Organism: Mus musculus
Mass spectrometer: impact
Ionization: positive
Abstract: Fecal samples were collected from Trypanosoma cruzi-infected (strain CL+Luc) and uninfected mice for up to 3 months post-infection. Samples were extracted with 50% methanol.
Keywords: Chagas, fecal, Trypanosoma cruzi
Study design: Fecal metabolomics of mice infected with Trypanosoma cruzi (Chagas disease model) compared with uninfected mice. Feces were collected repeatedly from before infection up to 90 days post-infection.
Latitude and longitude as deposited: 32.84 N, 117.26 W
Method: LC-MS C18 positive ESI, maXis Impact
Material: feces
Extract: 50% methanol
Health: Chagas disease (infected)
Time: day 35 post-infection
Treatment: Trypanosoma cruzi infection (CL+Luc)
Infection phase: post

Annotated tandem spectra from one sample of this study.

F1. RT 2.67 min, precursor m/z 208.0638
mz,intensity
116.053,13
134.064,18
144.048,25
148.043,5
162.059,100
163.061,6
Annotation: C7H14NO4S+; most likely C7H13NO4S as [M+H]+. No structure assigned. Confidence 0.83.
Annotated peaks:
- 116.053: C5H10NS+ (loss of C2H4O4)
- 134.064: C5H12NOS+ (loss of C2H2O3)
- 144.048: C6H10NOS+ (loss of CH2O2 + H2O)
- 148.043: C5H10NO2S+ (loss of C2H4O2)
- 162.059: C6H12NO2S+ (loss of CH2O2)

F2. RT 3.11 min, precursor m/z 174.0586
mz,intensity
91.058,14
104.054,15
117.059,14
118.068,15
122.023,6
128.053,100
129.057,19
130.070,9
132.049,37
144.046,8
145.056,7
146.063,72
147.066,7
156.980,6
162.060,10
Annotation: Best ion formula, uncertain: C7H12NO2S+. Confidence 0.51.
Annotated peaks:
- 91.058: C4H11S+ (loss of C3HNO2)
- 104.054: C4H10NS+ (loss of C3H2O2)
- 118.068: C5H12NS+ (loss of C2O2)
- 128.053: C6H10NS+ (loss of CH2O2)
- 130.070: C6H12NS+ (loss of CO2)
- 132.049: C5H10NOS+ (loss of C2H2O)
- 146.063: C6H12NOS+ (loss of CO)

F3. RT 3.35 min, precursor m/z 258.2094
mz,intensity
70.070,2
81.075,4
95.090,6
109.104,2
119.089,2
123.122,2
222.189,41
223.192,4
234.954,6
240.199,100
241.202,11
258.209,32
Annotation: C14H28NO3+; most likely C14H27NO3 as [M+H]+. No structure assigned. Confidence 0.94.
Chance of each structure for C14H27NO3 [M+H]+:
- CC1NC(CCCCCCCC(=O)O)CCC1O, p=13%
- not listed, p=87%
Annotated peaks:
- 222.189: C14H24NO+ (loss of 2 H2O)
- 240.199: C14H26NO2+ (loss of H2O)
- 258.209: C14H28NO3+ precursor

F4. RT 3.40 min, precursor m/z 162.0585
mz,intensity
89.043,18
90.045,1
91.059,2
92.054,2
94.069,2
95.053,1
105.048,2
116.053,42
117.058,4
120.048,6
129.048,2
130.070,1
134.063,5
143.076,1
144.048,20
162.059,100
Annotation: C6H12NO2S+; most likely C6H11NO2S as [M+H]+. No structure assigned. Confidence 0.73.
Annotated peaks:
- 89.043: C4H9S+ (loss of C2H3NO2)
- 92.054: C3H10NS+ (loss of C3H2O2)
- 116.053: C5H10NS+ (loss of CH2O2)
- 120.048: C4H10NOS+ (loss of C2H2O)
- 134.063: C5H12NOS+ (loss of CO)
- 144.048: C6H10NOS+ (loss of H2O)
- 162.059: C6H12NO2S+ precursor

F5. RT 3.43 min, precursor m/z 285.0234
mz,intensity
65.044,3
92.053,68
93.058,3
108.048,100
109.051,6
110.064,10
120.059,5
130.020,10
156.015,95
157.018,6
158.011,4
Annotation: Level 2: Sulfachloropyridazine | C10H9ClN4O2S | [M+H]+ | Nc1ccc(S(=O)(=O)Nc2ccc(Cl)nn2)cc1

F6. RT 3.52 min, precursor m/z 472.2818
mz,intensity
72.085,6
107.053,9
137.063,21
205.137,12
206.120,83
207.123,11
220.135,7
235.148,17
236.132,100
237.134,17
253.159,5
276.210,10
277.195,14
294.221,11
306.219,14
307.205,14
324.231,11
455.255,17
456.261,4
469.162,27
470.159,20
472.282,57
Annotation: C26H38N3O5+; most likely C26H37N3O5 as [M+H]+. No structure assigned. Confidence 0.91.
Chance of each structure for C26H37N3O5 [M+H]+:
- COc1cc(CCC(=O)NCCCN(CCCCN)C(=O)CCc2ccc(O)cc2)ccc1O (in silico), p=12%
- COc1cc(CCC(=O)N(CCCCN)CCCNC(=O)CCc2ccc(O)cc2)ccc1O (in silico), p=5%
- not listed, p=83%
Annotated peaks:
- 205.137: C12H17N2O+
- 206.120: C12H16NO2+
- 220.135: C13H18NO2+
- 253.159: C18H21O+
- 276.210: C16H26N3O+
- 306.219: C17H28N3O2+
- 324.231: C17H30N3O3+
- 455.255: C26H35N2O5+ (loss of NH3)
- 472.282: C26H38N3O5+ precursor

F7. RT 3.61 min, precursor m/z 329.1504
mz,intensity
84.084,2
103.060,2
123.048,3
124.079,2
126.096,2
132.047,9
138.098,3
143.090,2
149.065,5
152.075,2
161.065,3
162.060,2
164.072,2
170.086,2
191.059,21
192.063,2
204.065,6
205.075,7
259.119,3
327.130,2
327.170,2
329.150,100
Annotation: Ion formula C16H22N2NaO4+; adduct and structure open. Another ion of the same compound would help confirm this. Confidence 0.91.
Annotated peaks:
- 164.072: C9H10NO2+
- 329.150: C16H22N2NaO4+ precursor

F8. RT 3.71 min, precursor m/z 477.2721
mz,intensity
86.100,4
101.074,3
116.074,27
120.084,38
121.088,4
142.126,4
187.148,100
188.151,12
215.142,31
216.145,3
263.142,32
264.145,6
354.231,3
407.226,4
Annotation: C24H37N4O6+; most likely C24H36N4O6 as [M+H]+. No structure assigned. Likely class: Polypeptides. Confidence 0.99.
Chance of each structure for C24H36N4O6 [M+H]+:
- CCC(C)C(NC(=O)C(N)C(C)O)C(=O)NC(Cc1ccccc1)C(=O)N1CCCC1C(=O)O (in silico), p=13%
- CC(C)CC(NC(=O)C(N)C(C)O)C(=O)NC(Cc1ccccc1)C(=O)N1CCCC1C(=O)O (in silico), p=8%
- not listed, p=79%
Annotated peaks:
- 187.148: C14H19+
- 215.142: C10H19N2O3+
- 263.142: C14H19N2O3+

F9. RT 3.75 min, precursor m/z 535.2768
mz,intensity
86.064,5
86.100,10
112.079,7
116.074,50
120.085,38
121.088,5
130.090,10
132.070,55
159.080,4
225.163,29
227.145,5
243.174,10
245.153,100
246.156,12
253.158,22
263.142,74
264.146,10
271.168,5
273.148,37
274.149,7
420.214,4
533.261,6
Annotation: C26H39N4O8+; most likely C26H38N4O8 as [M+H]+. No structure assigned. Confidence 0.92.
Annotated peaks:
- 225.163: C12H21N2O2+
- 227.145: C16H19O+
- 245.153: C11H21N2O4+
- 271.168: C13H23N2O4+

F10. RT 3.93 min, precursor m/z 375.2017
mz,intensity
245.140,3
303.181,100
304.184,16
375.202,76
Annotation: C16H32NaO8+; most likely C16H32O8 as [M+Na]+. No structure assigned. Likely class: Carboxylic acids and derivatives. Confidence 0.94.
Chance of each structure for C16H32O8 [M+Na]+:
- CCCOCCOCCOCCOCCOCCOCCC(=O)O, p=10%
- CC(C)OCCOCCOCCOCCOCCOCCC(=O)O, p=8%
- not listed, p=82%

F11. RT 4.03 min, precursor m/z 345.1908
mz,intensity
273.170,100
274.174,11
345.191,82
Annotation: C15H30NaO7+; most likely C15H30O7 as [M+Na]+. No structure assigned. Confidence 0.98.
Chance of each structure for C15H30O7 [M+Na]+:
- CC(O)COC(C)COC(C)COC(C)COCCC(=O)O, p=22%
- CC(O)COC(C)COC(C)COC(C)COC(C)C(=O)O (in silico), p=12%
- CCCCOCCOCCOCCOCCOCCC(=O)O, p=7%
- not listed, p=59%

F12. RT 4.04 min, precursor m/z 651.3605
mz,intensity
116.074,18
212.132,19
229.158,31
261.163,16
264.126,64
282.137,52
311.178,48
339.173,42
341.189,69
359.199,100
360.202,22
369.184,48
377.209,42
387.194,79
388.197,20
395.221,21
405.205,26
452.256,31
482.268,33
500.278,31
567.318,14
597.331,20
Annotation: C32H51N4O10+; most likely C32H50N4O10 as [M+H]+. No structure assigned. Confidence 0.94.
Chance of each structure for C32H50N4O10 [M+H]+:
- CC(C)CC(NC(=O)C(Cc1ccccc1)NCC(=O)C(O)C(O)C(O)CO)C(=O)NC(CC(C)C)C(=O)N1CCCC1C(=O)O (in silico), p=18%
- not listed, p=82%
Annotated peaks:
- 264.126: C14H18NO4+
- 282.137: C14H20NO5+
- 339.173: C20H23N2O3+
- 341.189: C20H25N2O3+
- 359.199: C20H27N2O4+
- 369.184: C21H25N2O4+
- 387.194: C21H27N2O5+
- 405.205: C21H29N2O6+
- 500.278: C27H38N3O6+
- 597.331: C32H45N4O7+ (loss of 3 H2O)
